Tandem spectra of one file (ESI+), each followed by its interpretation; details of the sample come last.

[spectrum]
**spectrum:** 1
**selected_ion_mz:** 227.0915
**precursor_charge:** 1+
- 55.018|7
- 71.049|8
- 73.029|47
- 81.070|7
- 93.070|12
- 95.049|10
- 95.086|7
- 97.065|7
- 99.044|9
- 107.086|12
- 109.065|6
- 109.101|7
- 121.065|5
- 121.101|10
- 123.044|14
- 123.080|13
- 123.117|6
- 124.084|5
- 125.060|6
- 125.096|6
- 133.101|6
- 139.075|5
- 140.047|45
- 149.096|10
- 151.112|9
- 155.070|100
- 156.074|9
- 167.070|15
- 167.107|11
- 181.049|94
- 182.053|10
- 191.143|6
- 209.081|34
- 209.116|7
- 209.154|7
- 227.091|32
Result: Ion formula C11H15O5+; adduct and structure open. RT 111 s.
Peak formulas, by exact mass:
227.091 = C11H15O5+ (precursor)
209.081 = C11H13O4+ (loss of H2O)
181.049 = C9H9O4+ (loss of C2H6O)
167.070 = C9H11O3+ (loss of C2H4O2)
155.070 = C8H11O3+ (loss of C3H4O2)
149.096 = C10H13O+ (loss of CH2O4)
140.047 = C7H8O3+•
139.075 = C8H11O2+ (loss of C3H4O3)
125.060 = C7H9O2+
123.044 = C7H7O2+
121.101 = C9H13+
121.065 = C8H9O+
109.101 = C8H13+
109.065 = C7H9O+
107.086 = C8H11+
99.044 = C5H7O2+
97.065 = C6H9O+
95.086 = C7H11+
95.049 = C6H7O+
93.070 = C7H9+
81.070 = C6H9+
73.029 = C3H5O2+
71.049 = C4H7O+
55.018 = C3H3O+

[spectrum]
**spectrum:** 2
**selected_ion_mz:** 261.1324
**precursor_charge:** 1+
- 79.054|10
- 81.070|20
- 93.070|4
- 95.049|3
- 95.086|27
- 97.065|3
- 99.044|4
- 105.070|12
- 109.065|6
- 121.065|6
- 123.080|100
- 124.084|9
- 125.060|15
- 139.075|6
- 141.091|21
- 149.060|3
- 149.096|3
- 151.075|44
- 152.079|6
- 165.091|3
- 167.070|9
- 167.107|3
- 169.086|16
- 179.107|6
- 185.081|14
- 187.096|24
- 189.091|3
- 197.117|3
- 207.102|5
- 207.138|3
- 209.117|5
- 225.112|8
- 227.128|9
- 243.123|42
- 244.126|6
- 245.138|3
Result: Ion formula C12H21O6+; adduct and structure open. RT 112 s.
Peak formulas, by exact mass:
243.123 = C12H19O5+ (loss of H2O)
225.112 = C12H17O4+ (loss of 2 H2O)
207.102 = C12H15O3+ (loss of 3 H2O)
187.096 = C9H15O4+ (loss of C3H6O2)
185.081 = C9H13O4+ (loss of C3H8O2)
179.107 = C11H15O2+ (loss of CH6O4)
169.086 = C9H13O3+ (loss of C3H8O3)
167.070 = C9H11O3+ (loss of C3H10O3)
151.075 = C9H11O2+
141.091 = C8H13O2+
139.075 = C8H11O2+
125.060 = C7H9O2+
121.065 = C8H9O+
109.065 = C7H9O+
105.070 = C8H9+
99.044 = C5H7O2+
95.086 = C7H11+
81.070 = C6H9+
79.054 = C6H7+

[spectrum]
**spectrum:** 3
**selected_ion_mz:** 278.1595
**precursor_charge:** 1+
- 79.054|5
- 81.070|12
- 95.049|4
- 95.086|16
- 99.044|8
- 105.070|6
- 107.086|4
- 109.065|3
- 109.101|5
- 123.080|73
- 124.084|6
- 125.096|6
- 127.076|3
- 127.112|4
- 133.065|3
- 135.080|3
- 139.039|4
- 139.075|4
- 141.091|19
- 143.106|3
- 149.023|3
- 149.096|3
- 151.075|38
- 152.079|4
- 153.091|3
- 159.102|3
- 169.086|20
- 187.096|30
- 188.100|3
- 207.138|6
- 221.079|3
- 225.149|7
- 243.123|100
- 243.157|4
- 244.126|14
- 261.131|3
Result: Likely formula C12H20O6 ([M+NH4]+, ion C12H24NO6+). RT 112 s.
Peak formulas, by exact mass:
243.123 = C12H19O5+ (loss of H2O + NH3)
187.096 = C9H15O4+ (loss of C3H9NO2)
169.086 = C9H13O3+
151.075 = C9H11O2+
141.091 = C8H13O2+
139.039 = C7H7O3+
127.112 = C8H15O+
109.101 = C8H13+
105.070 = C8H9+
99.044 = C5H7O2+
95.086 = C7H11+
81.070 = C6H9+
79.054 = C6H7+

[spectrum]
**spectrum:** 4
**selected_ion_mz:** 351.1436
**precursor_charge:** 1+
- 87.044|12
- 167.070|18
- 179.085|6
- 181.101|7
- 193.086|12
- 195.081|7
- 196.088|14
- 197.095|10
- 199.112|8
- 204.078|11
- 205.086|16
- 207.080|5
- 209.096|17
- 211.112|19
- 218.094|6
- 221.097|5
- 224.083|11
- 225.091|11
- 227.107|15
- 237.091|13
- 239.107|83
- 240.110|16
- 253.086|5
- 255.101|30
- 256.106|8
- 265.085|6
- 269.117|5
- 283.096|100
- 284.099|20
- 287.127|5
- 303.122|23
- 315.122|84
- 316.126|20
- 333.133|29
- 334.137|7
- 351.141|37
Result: Level 4: C18H22O7 | [M+H]+. RT 112 s.
Peak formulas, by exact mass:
351.141 = C18H23O7+ (precursor)
333.133 = C18H21O6+ (loss of H2O)
315.122 = C18H19O5+ (loss of 2 H2O)
303.122 = C17H19O5+ (loss of CH4O2)
287.127 = C17H19O4+ (loss of CH2O2 + H2O)
283.096 = C17H15O4+ (loss of CH8O3)
269.117 = C17H17O3+ (loss of CH6O4)
265.085 = C17H13O3+ (loss of CH10O4)
255.101 = C16H15O3+ (loss of C2H8O4)
253.086 = C16H13O3+ (loss of C2H10O4)
239.107 = C16H15O2+
237.091 = C16H13O2+
227.107 = C15H15O2+
225.091 = C15H13O2+
224.083 = C15H12O2+•
221.097 = C16H13O+
211.112 = C15H15O+
209.096 = C15H13O+
207.080 = C15H11O+
205.086 = C12H13O3+
204.078 = C12H12O3+•
199.112 = C14H15O+
197.095 = C14H13O+
196.088 = C14H12O+•
193.086 = C11H13O3+
181.101 = C14H13+
179.085 = C14H11+
167.070 = C9H11O3+
87.044 = C4H7O2+

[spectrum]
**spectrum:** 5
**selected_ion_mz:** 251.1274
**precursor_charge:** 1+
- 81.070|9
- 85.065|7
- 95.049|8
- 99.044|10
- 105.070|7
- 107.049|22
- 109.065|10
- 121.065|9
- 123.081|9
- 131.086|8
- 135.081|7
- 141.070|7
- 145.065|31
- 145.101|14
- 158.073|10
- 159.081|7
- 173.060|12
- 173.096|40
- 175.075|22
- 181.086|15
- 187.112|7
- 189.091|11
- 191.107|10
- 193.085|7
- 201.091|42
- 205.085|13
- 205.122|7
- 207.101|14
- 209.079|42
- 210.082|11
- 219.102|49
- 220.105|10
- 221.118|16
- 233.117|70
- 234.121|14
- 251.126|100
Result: Ion formula C14H19O4+; adduct and structure open. RT 113 s.
Peak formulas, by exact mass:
251.126 = C14H19O4+ (precursor)
233.117 = C14H17O3+ (loss of H2O)
221.118 = C13H17O3+ (loss of CH2O)
219.102 = C13H15O3+ (loss of CH4O)
207.101 = C12H15O3+ (loss of C2H4O)
205.122 = C13H17O2+ (loss of CH2O2)
205.085 = C12H13O3+ (loss of C2H6O)
201.091 = C13H13O2+ (loss of CH6O2)
193.085 = C11H13O3+ (loss of C3H6O)
191.107 = C12H15O2+ (loss of C2H4O2)
189.091 = C12H13O2+ (loss of C2H6O2)
187.112 = C13H15O+ (loss of CH2O2 + H2O)
181.086 = C10H13O3+ (loss of C4H6O)
175.075 = C11H11O2+ (loss of C3H8O2)
173.096 = C12H13O+ (loss of C2H6O3)
173.060 = C11H9O2+ (loss of C3H10O2)
159.081 = C11H11O+ (loss of C3H8O3)
158.073 = C11H10O+•
145.101 = C11H13+
145.065 = C10H9O+
141.070 = C11H9+
135.081 = C9H11O+
131.086 = C10H11+
121.065 = C8H9O+
109.065 = C7H9O+
107.049 = C7H7O+
105.070 = C8H9+
99.044 = C5H7O2+
95.049 = C6H7O+
85.065 = C5H9O+
81.070 = C6H9+

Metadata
Organism or sample type: Homo sapiens
Acquired on: Q Exactive
Run details: time: day 0; extract: ethanol-water (9:1); method: C18 reverse phase, positive ESI, Q Exactive; material: arm skin swab
